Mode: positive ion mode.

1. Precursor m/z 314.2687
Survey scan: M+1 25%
strong (>30%): 128.143 [C8H18N+]
medium (5-30%): 314.269 [C18H36NO3+ (precursor)] 186.149 [C10H20NO2+] 168.138 [C10H18NO+]
weak (<5%): 269.082 209.884 69.070 [C5H9+]
Interpretation: The ion is C18H36NO3+. (p = 0.99). Retention 14.0 min. CE 30.

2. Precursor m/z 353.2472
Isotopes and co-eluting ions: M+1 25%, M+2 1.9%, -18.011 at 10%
strong (>30%): 353.247 [C24H33O2+ (precursor)] 271.169 [C18H23O2+ loss of C6H10]
medium (5-30%): 335.237 [C24H31O+ loss of H2O] 317.226 [C24H29+ loss of 2 H2O] 297.185 [C20H25O2+ loss of C4H8] 285.185 [C19H25O2+ loss of C5H8] 253.159 [C18H21O+] 245.154 [C16H21O2+] 235.148 [C18H19+] 225.164 [C17H21+] 143.086 [C11H11+]
weak (<5%): 311.200 [C21H27O2+ loss of C3H6] 283.169 [C19H23O2+ loss of C5H10] 261.163 249.164 [C19H21+] 227.143 [C16H19O+] 211.148 [C16H19+] 209.132 [C16H17+] 199.148 [C15H19+] 197.132 [C15H17+] 185.132 [C14H17+] 183.117 [C14H15+] 171.117 [C13H15+] 169.102 [C13H13+] 157.101 [C12H13+] 145.101 [C11H13+] 95.086 [C7H11+] 83.086 [C6H11+]
Interpretation: The ion is C24H33O2+. Likely class: Steroids and steroid derivatives. (p = 0.99). Retention 14.2 min. CE 30.

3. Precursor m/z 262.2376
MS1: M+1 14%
strong (>30%): 262.238 [C14H32NO3+ (precursor)]
medium (5-30%): 214.217 [C13H28NO+ loss of CH4O2]
weak (<5%): 244.226 [C14H30NO2+ loss of H2O] 122.081 [C4H12NO3+] 118.086 [C5H12NO2+] 88.076 [C4H10NO+] 86.060 85.101 74.060 [C3H8NO+] 71.085 60.045 58.065 [C3H8N+] 57.070 [C4H9+] 56.050 [C3H6N+]
Interpretation: The ion is C14H32NO3+. (p = 0.98). Retention 13.9 min. CE 30.

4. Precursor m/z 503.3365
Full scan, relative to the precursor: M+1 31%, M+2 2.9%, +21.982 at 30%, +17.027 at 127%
strong (>30%): 485.334 467.318 457.335 449.305 [C30H41O3+ loss of 3 H2O] 439.321 [C29H43O3+ loss of CH2O2 + H2O] 421.310 [C29H41O2+ loss of CH6O4] 247.169 [C16H23O2+] 229.159 [C16H21O+] 221.153 [C14H21O2+] 201.163 [C15H21+] 187.149 [C14H19+] 175.148 [C13H19+] 173.133 [C13H17+] 159.117 [C12H15+] 147.117 [C11H15+] 145.101 [C11H13+] 133.101 [C10H13+] 121.101 [C9H13+] 119.086 [C9H11+] 107.085 [C8H11+] 105.070 [C8H9+] 95.086 [C7H11+]
medium (5-30%): 503.331 223.169 [C14H23O2+] 215.143 [C15H19O+] 193.159 [C13H21O+] 171.117 [C13H15+] 157.101 [C12H13+]
Interpretation: C30H47O6+; most likely C30H46O6 as [M+H]+. No structure assigned. (p = 0.91). Retention 13.9 min. CE 30.

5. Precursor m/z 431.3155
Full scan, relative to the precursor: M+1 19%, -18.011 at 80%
strong (>30%): 413.305 [C27H41O3+ loss of H2O]
medium (5-30%): 431.320 [C27H43O4+ (precursor)] 395.294 [C27H39O2+ loss of 2 H2O] 241.195 [C18H25+] 213.164 [C16H21+] 199.149 [C15H19+] 173.133 [C13H17+] 161.133 [C12H17+] 159.117 [C12H15+] 147.117 [C11H15+] 145.101 [C11H13+] 135.117 [C10H15+] 133.101 [C10H13+] 121.101 [C9H13+] 109.101 [C8H13+] 107.086 [C8H11+] 105.070 [C8H9+] 95.086 [C7H11+] 93.070 [C7H9+] 81.070 [C6H9+]
weak (<5%): 401.305 [C26H41O3+ loss of CH2O] 255.211 [C19H27+] 201.164 185.134 175.148 171.117 149.134 107.967
Interpretation: The ion is C27H43O4+. Likely class: Steroids and steroid derivatives. (p = 1.00). Retention 14.1 min. CE 30.

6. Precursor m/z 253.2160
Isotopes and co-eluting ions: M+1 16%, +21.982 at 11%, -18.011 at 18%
strong (>30%): 253.217 [C16H29O2+ (precursor)] 235.206 [C16H27O+ loss of H2O] 217.195 [C16H25+ loss of 2 H2O] 147.117 135.117 [C10H15+] 121.101 [C9H13+] 111.116 [C8H15+] 109.101 [C8H13+] 97.101 [C7H13+] 95.086 [C7H11+] 83.086 [C6H11+] 81.070 [C6H9+] 69.070 [C5H9+] 55.055 [C4H7+]
medium (5-30%): 165.128 [C11H17O+ loss of C5H12O] 161.132 153.127 [C10H17O+] 151.112 [C10H15O+] 139.112 [C9H15O+] 133.101 [C10H13+] 123.117 [C9H15+] 123.080 [C8H11O+] 119.086 [C9H11+] 107.085 [C8H11+] 93.070 [C7H9+] 79.055 [C6H7+] 67.054 [C5H7+] 57.070 [C4H9+]
Interpretation: The ion is C16H29O2+. Likely class: Fatty Acyls. (p = 1.00). Retention 14.0 min. CE 30.

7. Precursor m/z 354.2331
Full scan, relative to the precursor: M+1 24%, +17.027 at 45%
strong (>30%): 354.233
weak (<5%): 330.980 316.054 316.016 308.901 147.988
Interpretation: Not annotated. Retention 14.0 min. CE 30.

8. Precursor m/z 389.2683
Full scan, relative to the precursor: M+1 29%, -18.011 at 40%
strong (>30%): 389.269 [C24H37O4+ (precursor)] 371.258 [C24H35O3+ loss of H2O] 353.247 [C24H33O2+ loss of 2 H2O] 335.237 [C24H31O+ loss of 3 H2O]
medium (5-30%): 317.226 [C24H29+ loss of H8O4] 311.201 [C21H27O2+ loss of C3H10O2] 271.169 [C18H23O2+] 253.159 245.154 [C16H21O2+] 235.148 227.143 [C16H19O+] 225.164 [C17H21+] 209.133 [C16H17+] 95.086 [C7H11+]
weak (<5%): 307.241 297.185 243.139 [C16H19O2+] 229.159 [C16H21O+] 211.149 [C16H19+] 199.148 [C15H19+] 197.133 [C15H17+] 193.122 [C12H17O2+] 185.133 [C14H17+] 159.117 [C12H15+] 157.101 [C12H13+] 145.101 [C11H13+] 143.086 133.101
Interpretation: The ion is C24H37O4+. Likely class: Steroids and steroid derivatives. (p = 1.00). Retention 14.2 min. CE 30.

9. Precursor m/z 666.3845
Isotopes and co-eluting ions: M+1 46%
strong (>30%): 473.325 [C29H45O5+] 455.315 [C29H43O4+] 437.303 177.164 [C13H21+]
medium (5-30%): 627.369 527.756 425.303 419.294 409.309 325.255 213.163 [C16H21+] 199.149 [C15H19+] 193.159 [C13H21O+] 187.149 [C14H19+] 175.148 [C13H19+] 173.133 [C13H17+] 163.148 [C12H19+] 159.117 [C12H15+] 135.117 [C10H15+] 95.086 [C7H11+] 78.023 50.961
Interpretation: C35H56NO11+; most likely C35H52O11 as [M+NH4]+. No structure assigned. (p = 0.96). Retention 14.2 min. CE 30.

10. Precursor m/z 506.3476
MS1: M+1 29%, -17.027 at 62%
strong (>30%): 489.323 453.301 [C29H41O4+ loss of 2 H2O + NH3] 427.284 [C27H39O4+ loss of C2H9NO2] 193.159 [C13H21O+] 175.148 [C13H19+] 149.132 [C11H17+]
medium (5-30%): 471.310 [C29H43O5+ loss of H2O + NH3] 470.302 452.289 435.295 425.305 [C28H41O3+ loss of CH7NO3] 407.296 201.164 [C15H21+] 191.143 [C13H19O+] 187.148 [C14H19+] 173.132 [C13H17+] 171.117 [C13H15+] 163.147 [C12H19+] 161.132 [C12H17+] 159.117 [C12H15+] 147.117 [C11H15+] 145.101 [C11H13+] 133.100 [C10H13+] 121.101 [C9H13+] 119.085 [C9H11+] 105.070 [C8H9+] 95.086 [C7H11+] 81.070 [C6H9+]
Interpretation: C29H48NO6+; most likely C29H44O6 as [M+NH4]+. No structure assigned. (p = 0.99). Retention 14.0 min. CE 30.

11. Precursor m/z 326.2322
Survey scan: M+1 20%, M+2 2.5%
strong (>30%): 326.233 [C18H32NO4+ (precursor)] 308.222 [C18H30NO3+ loss of H2O] 132.102 [C6H14NO2+] 86.097 [C5H12N+]
medium (5-30%): 280.227 [C17H30NO2+ loss of CH2O2] 262.216 [C17H28NO+ loss of CH2O2 + H2O] 177.127 [C12H17O+] 159.117 [C12H15+] 149.132 [C11H17+] 135.117 [C10H15+] 133.101 [C10H13+] 128.107 [C7H14NO+] 107.086 [C8H11+] 93.070 [C7H9+] 83.050 [C5H7O+]
weak (<5%): 209.241 195.138 153.128 [C10H17O+] 151.112 [C10H15O+] 135.080 131.086 121.102 119.086 95.086 91.055 81.070 [C6H9+] 79.054 [C6H7+] 69.070 [C5H9+]
Interpretation: The ion is C18H32NO4+. Likely class: Carboxylic acids and derivatives. (p = 1.00). Retention 14.1 min. CE 30.

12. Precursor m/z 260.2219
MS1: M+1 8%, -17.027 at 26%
strong (>30%): 260.222 [C14H30NO3+ (precursor)] 116.071 [C5H10NO2+]
medium (5-30%): 102.055 [C4H8NO2+]
weak (<5%): 200.920 73.028 [C3H5O2+] 70.932
Interpretation: The ion is C14H30NO3+. (p = 0.96). Retention 14.0 min. CE 30.

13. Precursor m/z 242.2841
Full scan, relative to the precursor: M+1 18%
strong (>30%): 242.284 [C16H36N+ (precursor)]
medium (5-30%): 142.159 [C9H20N+]
weak (<5%): 186.221 [C12H28N+ loss of C4H8] 184.206 [C12H26N+ loss of C4H10]
Interpretation: C16H36N, seen as [M]+; assigned to Tetrabutylammonium, CCCC[N+](CCCC)(CCCC)CCCC. Likely class: Organonitrogen compounds. (p = 0.95). Retention 14.1 min. CE 30.
Structure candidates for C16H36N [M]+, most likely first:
- Tetrabutylammonium, CCCC[N+](CCCC)(CCCC)CCCC: 0.95
- other: 0.05

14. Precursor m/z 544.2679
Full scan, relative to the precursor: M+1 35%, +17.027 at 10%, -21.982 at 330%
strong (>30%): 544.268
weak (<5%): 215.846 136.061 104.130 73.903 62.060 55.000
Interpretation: No confident match or formula. Retention 14.1 min. CE 30.

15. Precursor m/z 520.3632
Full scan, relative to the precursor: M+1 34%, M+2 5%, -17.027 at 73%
strong (>30%): 503.337 [C30H47O6+ loss of NH3] 485.328 [C30H45O5+ loss of H2O + NH3] 467.317 [C30H43O4+ loss of 2 H2O + NH3] 457.332 [C29H45O4+ loss of CH5NO2] 449.306 [C30H41O3+ loss of H9NO3] 439.322 [C29H43O3+ loss of CH7NO3] 421.311 [C29H41O2+ loss of CH9NO4] 175.149 [C13H19+] 173.132 [C13H17+]
medium (5-30%): 229.159 [C16H21O+] 223.170 [C14H23O2+] 221.154 [C14H21O2+] 201.164 [C15H21+] 187.149 [C14H19+] 185.133 [C14H17+] 171.117 [C13H15+] 161.133 [C12H17+] 159.118 [C12H15+] 157.102 [C12H13+] 147.118 [C11H15+] 145.102 [C11H13+] 133.101 [C10H13+] 121.101 [C9H13+] 119.086 [C9H11+] 111.080 [C7H11O+] 109.101 [C8H13+] 107.086 [C8H11+] 95.086 [C7H11+]
Interpretation: C30H50NO6+; most likely C30H46O6 as [M+NH4]+. No structure assigned. (p = 0.99). Retention 13.9 min. CE 30.

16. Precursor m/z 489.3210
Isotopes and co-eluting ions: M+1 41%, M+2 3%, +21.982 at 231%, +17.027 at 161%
strong (>30%): 489.323 [C29H45O6+ (precursor)] 443.317 [C28H43O4+ loss of CH2O2] 425.305 [C28H41O3+ loss of CH2O2 + H2O] 407.294 [C28H39O2+ loss of CH6O4] 209.154 [C13H21O2+] 191.143 [C13H19O+] 173.133 [C13H17+] 149.133 [C11H17+]
medium (5-30%): 415.323 397.311 [C27H41O2+ loss of C2H4O4] 389.285 [C28H37O+] 379.299 [C27H39O+] 233.153 [C15H21O2+] 217.159 [C15H21O+] 205.159 [C14H21O+] 193.159 [C13H21O+] 187.149 [C14H19+] 175.148 [C13H19+] 161.132 [C12H17+] 159.117 [C12H15+] 147.116 [C11H15+] 145.102 [C11H13+] 133.101 [C10H13+] 121.102 [C9H13+] 119.086 [C9H11+] 111.080 [C7H11O+] 107.086 [C8H11+] 95.086 [C7H11+]
Interpretation: The ion is C29H45O6+. (p = 0.99). Retention 13.9 min. CE 30.

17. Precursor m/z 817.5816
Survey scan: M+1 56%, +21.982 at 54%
strong (>30%): 373.273 [C24H37O3+] 355.263 [C24H35O2+]
medium (5-30%): 337.252 [C24H33O+] 161.133 [C12H17+] 159.117 [C12H15+]
weak (<5%): 391.284 343.264 319.242 [C24H31+] 313.216 213.164 199.148 185.132 181.123 175.148 173.132 147.117 [C11H15+] 145.101 135.117 133.101 121.101 109.101 105.070 95.086 81.070
Interpretation: The ion is C48H81O10+. Likely class: Steroids and steroid derivatives. (p = 1.00). Retention 13.9 min. CE 30.
Structure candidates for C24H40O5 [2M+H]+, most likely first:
- Muricholic acid, CC(CCC(=O)O)C1CCC2C3C(O)C(O)C4CC(O)CCC4(C)C3CCC12C: 0.30
- other: 0.70

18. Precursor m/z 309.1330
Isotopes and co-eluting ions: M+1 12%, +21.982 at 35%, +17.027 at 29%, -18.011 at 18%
strong (>30%): 309.133 [C16H21O6+ (precursor)] 291.123 [C16H19O5+ loss of H2O] 263.128 [C15H19O4+ loss of CH2O2] 259.096 [C15H15O4+ loss of CH6O2] 231.102 [C14H15O3+ loss of C2H6O3]
medium (5-30%): 277.107 [C15H17O5+ loss of CH4O] 273.112 [C16H17O4+ loss of 2 H2O] 249.112 [C14H17O4+ loss of C2H4O2] 247.097 [C14H15O4+ loss of C2H6O2] 245.081 [C14H13O4+ loss of C2H8O2] 241.086 [C15H13O3+ loss of CH8O3] 235.097 [C13H15O4+ loss of C3H6O2] 227.071 [C14H11O3+ loss of C2H10O3] 221.081 [C12H13O4+ loss of C4H8O2] 217.086 [C13H13O3+ loss of C3H8O3] 213.091 [C14H13O2+ loss of C2H8O4] 211.060 [C10H11O5+ loss of C6H10O] 203.106 [C13H15O2+] 199.075 [C13H11O2+] 197.081 [C10H13O4+] 195.102 [C11H15O3+] 189.091 [C12H13O2+] 175.075 [C11H11O2+]
weak (<5%): 291.196 245.118 [C15H17O3+ loss of CH2O2 + H2O] 216.078 208.073 195.066 [C10H11O4+]
Interpretation: C16H21O6+; most likely C16H20O6 as [M+H]+. No structure assigned. Likely class: Prenol lipids. (p = 0.95). Retention 14.0 min. CE 30.
Structure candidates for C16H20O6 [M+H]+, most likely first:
- COC1=C(OC)C(=O)C(CCC2(C)CCC(=O)O2)=C(C)C1=O: 0.30
- COC1=C(OC)C(=O)C(CC=C(C)CCC(=O)O)=C(C)C1=O: 0.17
- COCC12C(=O)C(OC)=CC(=O)C1CC=C(C)C2CC(=O)O: 0.09
- C=CCC1=C(C(C)(C)CC(=O)O)C(=O)C(OC)=C(OC)C1=O: 0.04
- other: 0.40

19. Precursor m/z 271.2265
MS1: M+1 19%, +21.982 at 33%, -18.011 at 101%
strong (>30%): 253.217 [C16H29O2+ loss of H2O] 235.205 [C16H27O+ loss of 2 H2O] 217.195 [C16H25+ loss of 3 H2O] 161.133 147.117 [C11H15+] 135.117 [C10H15+] 121.101 [C9H13+] 111.117 [C8H15+] 109.101 [C8H13+] 107.967 97.101 [C7H13+] 95.086 [C7H11+] 83.086 [C6H11+] 81.070 [C6H9+] 69.070 [C5H9+] 67.054 [C5H7+] 57.070 [C4H9+] 55.054 [C4H7+]
medium (5-30%): 151.148 149.132 [C11H17+] 139.112 [C9H15O+] 137.132 [C10H17+] 133.101 [C10H13+] 123.117 [C9H15+] 119.085 [C9H11+] 107.085 [C8H11+] 99.080 [C6H11O+] 93.070 [C7H9+]
Interpretation: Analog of 16-hydroxypalmitic acid (O=C(O)CCCCCCCCCCCCCCCO); mass difference -2.0157, -H2. Formula C16H30O3, [M+H]+. Reads as two fewer hydrogens (one more ring or double bond). The scaffold is a hypothesis. Retention 14.0 min. CE 30.

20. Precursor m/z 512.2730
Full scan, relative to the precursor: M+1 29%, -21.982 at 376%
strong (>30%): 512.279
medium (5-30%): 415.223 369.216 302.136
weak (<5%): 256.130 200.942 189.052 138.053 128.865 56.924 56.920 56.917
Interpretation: Not annotated. Retention 14.1 min. CE 30.

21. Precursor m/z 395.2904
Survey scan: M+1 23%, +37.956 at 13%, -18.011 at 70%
strong (>30%): 395.291 [C22H39N2O4+ (precursor)] 377.280 [C22H37N2O3+ loss of H2O] 359.269 [C22H35N2O2+ loss of 2 H2O] 70.065 [C4H8N+]
medium (5-30%): 360.253 [C22H34NO3+ loss of H2O + NH3] 360.190 330.243 [C21H32NO2+ loss of CH7NO2] 95.086 [C7H11+] 88.076 [C4H10NO+] 87.092 [C4H11N2+] 81.070 [C6H9+] 67.054 [C5H7+]
weak (<5%): 378.263 348.251 278.220 273.184 255.175 245.190 [C17H25O+] 227.180 175.076 151.076 147.081 121.101 109.101 107.085 93.070 69.070 58.065
Interpretation: The ion is C22H39N2O4+. (p = 0.99). Retention 14.1 min. CE 30.

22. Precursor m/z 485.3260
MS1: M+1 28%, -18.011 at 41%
strong (>30%): 467.317 [C30H43O4+ loss of H2O] 449.305 [C30H41O3+ loss of 2 H2O] 439.320 [C29H43O3+ loss of CH2O2] 421.309 299.142 229.157 221.154 201.164 [C15H21+] 187.148 [C14H19+] 175.148 [C13H19+] 173.132 [C13H17+] 171.117 [C13H15+] 161.133 [C12H17+] 159.117 [C12H15+] 147.117 [C11H15+] 145.101 [C11H13+] 133.101 [C10H13+] 121.101 [C9H13+] 119.085 [C9H11+] 111.080 109.101 [C8H13+] 107.085 [C8H11+] 105.070 [C8H9+] 95.086 [C7H11+]
medium (5-30%): 247.169 [C16H23O2+] 219.139 [C14H19O2+] 199.148 [C15H19+] 81.070 [C6H9+]
Interpretation: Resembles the [M+H-H2O]+ spectrum of Asiatic Acid (CC1CCC2(C(=O)O)CCC3(C)C(=CCC4C5(C)CC(O)C(O)C(C)(CO)C5CCC43C)C2C1C, m/z 471.3469); the precursor differs by +O -H2. Ion formula C30H45O5+. Suggests CH2 oxidized to a carbonyl. The link is tentative. Retention 13.9 min. CE 30.

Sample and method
MS platform: Thermo Q Exactive Orbitrap
Study design: Mouse intestinal contents were profiled by untargeted metabolomics to see how enterotoxigenic Bacteroides fragilis and its toxin BFT change the gut metabolome.
Run type: pooled QC
Sample: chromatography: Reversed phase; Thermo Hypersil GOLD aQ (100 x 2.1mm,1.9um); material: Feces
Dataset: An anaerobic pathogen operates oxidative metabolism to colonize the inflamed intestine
